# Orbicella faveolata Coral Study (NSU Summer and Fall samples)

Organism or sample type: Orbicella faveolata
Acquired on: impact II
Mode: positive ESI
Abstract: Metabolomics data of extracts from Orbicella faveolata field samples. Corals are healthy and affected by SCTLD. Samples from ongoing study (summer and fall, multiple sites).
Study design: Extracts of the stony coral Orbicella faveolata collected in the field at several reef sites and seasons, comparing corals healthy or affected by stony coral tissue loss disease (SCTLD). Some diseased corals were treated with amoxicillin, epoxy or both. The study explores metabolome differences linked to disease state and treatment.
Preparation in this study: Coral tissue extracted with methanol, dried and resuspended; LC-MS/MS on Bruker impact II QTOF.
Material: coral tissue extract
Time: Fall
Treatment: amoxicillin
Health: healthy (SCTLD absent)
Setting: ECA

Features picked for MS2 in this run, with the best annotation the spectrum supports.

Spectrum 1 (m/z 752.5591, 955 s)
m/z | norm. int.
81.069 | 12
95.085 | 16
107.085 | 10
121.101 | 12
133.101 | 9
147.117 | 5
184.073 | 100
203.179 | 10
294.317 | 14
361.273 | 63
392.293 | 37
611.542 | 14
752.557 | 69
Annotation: Ion formula C43H79NO7P+; adduct and structure open. Likely class: Glycerophospholipids. Estimated probability 0.95.
Peaks: m/z 81.069 C6H9+; m/z 95.085 C7H11+; m/z 107.085 C8H11+; m/z 121.101 C9H13+; m/z 133.101 C10H13+; m/z 147.117 C11H15+; m/z 203.179 C15H23+; m/z 361.273 C23H37O3+; m/z 611.542 C41H71O3+; m/z 752.557 C43H79NO7P+ (precursor)

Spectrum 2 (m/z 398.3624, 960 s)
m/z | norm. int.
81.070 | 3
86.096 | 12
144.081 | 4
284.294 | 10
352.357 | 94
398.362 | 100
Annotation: Ion C24H48NO3+, likely [M+H]+ of C24H47NO3; structure open. Estimated probability 0.98.
Peaks: m/z 86.096 C5H12N+; m/z 284.294 C18H38NO+; m/z 352.357 C23H46NO+; m/z 398.362 C24H48NO3+ (precursor)
Structure candidates for C24H47NO3 [M+H]+, most likely first: 3-methyl-2-(octadecanoylamino)pentanoic acid, CCCCCCCCCCCCCCCCCC(=O)NC(C(=O)O)C(C)CC 0.12; other 0.88

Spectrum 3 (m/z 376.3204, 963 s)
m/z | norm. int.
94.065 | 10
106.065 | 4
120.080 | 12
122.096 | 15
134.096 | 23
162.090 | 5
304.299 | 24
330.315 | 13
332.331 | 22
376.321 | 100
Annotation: Ion formula C24H42NO2+; adduct and structure open. Estimated probability 0.99.
Peaks: m/z 94.065 C6H8N+; m/z 106.065 C7H8N+; m/z 120.080 C8H10N+; m/z 122.096 C8H12N+; m/z 134.096 C9H12N+; m/z 162.090 C10H12NO+; m/z 304.299 C21H38N+; m/z 330.315 C23H40N+; m/z 332.331 C23H42N+; m/z 376.321 C24H42NO2+ (precursor)

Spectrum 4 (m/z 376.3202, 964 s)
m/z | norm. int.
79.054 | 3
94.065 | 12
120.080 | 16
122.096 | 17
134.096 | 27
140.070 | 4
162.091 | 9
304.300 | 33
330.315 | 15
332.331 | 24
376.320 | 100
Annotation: Ion formula C24H42NO2+; adduct and structure open. Estimated probability 0.99.
Peaks: m/z 79.054 C6H7+; m/z 94.065 C6H8N+; m/z 120.080 C8H10N+; m/z 122.096 C8H12N+; m/z 134.096 C9H12N+; m/z 140.070 C7H10NO2+; m/z 162.091 C10H12NO+; m/z 304.300 C21H38N+; m/z 330.315 C23H40N+; m/z 332.331 C23H42N+; m/z 376.320 C24H42NO2+ (precursor)

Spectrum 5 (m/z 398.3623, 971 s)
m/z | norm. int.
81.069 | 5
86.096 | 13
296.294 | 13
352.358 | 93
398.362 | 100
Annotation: Ion C24H48NO3+, likely [M+H]+ of C24H47NO3; structure open. Estimated probability 0.97.
Peaks: m/z 81.069 C6H9+; m/z 86.096 C5H12N+; m/z 296.294 C19H38NO+; m/z 352.358 C23H46NO+; m/z 398.362 C24H48NO3+ (precursor)
Structure candidates for C24H47NO3 [M+H]+, most likely first: 3-methyl-2-(octadecanoylamino)pentanoic acid, CCCCCCCCCCCCCCCCCC(=O)NC(C(=O)O)C(C)CC 0.17; 4-methyl-2-(octadecanoylamino)pentanoic acid, CCCCCCCCCCCCCCCCCC(=O)NC(CC(C)C)C(=O)O 0.04; other 0.79

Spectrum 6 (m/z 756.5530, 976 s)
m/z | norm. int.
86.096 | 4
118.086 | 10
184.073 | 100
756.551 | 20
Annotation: Ion C42H79NO8P+, likely [M+H]+ of C42H78NO8P; structure open. Likely class: Glycerophospholipids. Estimated probability 0.95.
Peaks: m/z 86.096 C5H12N+; m/z 118.086 C5H12NO2+; m/z 756.551 C42H79NO8P+ (precursor)

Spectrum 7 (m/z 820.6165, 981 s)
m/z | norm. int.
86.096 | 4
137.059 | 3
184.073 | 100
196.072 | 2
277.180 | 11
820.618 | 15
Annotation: Level 3: PC O-40:6 | C48H86NO7P | [M+H]+.
Peaks: m/z 277.180 C17H25O3+; m/z 820.618 C48H87NO7P+ (precursor)

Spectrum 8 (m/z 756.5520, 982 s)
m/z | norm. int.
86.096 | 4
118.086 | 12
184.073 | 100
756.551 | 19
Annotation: Ion C42H79NO8P+, likely [M+H]+ of C42H78NO8P; structure open. Estimated probability 0.95.
Peaks: m/z 86.096 C5H12N+; m/z 118.086 C5H12NO2+; m/z 756.551 C42H79NO8P+ (precursor)

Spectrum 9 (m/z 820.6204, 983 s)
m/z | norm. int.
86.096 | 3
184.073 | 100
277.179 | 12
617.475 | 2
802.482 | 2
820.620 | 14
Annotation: Level 3: PC O-40:6 | C48H86NO7P | [M+H]+.
Peaks: m/z 277.179 C17H25O3+; m/z 820.620 C48H87NO7P+ (precursor)

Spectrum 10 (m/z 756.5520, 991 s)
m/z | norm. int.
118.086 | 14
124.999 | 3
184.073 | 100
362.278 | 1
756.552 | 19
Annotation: Ion C42H79NO8P+, likely [M+H]+ of C42H78NO8P; structure open. Likely class: Glycerophospholipids. Estimated probability 0.95.
Peaks: m/z 118.086 C5H12NO2+; m/z 756.552 C42H79NO8P+ (precursor)

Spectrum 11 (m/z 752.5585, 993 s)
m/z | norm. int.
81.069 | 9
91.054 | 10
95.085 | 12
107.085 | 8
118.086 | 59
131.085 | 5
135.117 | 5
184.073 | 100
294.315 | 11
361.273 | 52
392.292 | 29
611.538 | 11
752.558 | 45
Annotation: Ion formula C43H79NO7P+; adduct and structure open. Likely class: Glycerophospholipids. Estimated probability 0.95.
Peaks: m/z 81.069 C6H9+; m/z 91.054 C7H7+; m/z 95.085 C7H11+; m/z 107.085 C8H11+; m/z 118.086 C5H12NO2+; m/z 131.085 C10H11+; m/z 135.117 C10H15+; m/z 294.315 C20H40N+; m/z 361.273 C23H37O3+; m/z 611.538 C41H71O3+; m/z 752.558 C43H79NO7P+ (precursor)

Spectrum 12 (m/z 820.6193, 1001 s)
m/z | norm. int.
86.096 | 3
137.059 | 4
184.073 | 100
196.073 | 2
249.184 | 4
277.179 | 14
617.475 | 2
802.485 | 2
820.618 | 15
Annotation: Level 3: PC O-40:6 | C48H86NO7P | [M+H]+.
Peaks: m/z 137.059 C8H9O2+; m/z 277.179 C17H25O3+; m/z 820.618 C48H87NO7P+ (precursor)
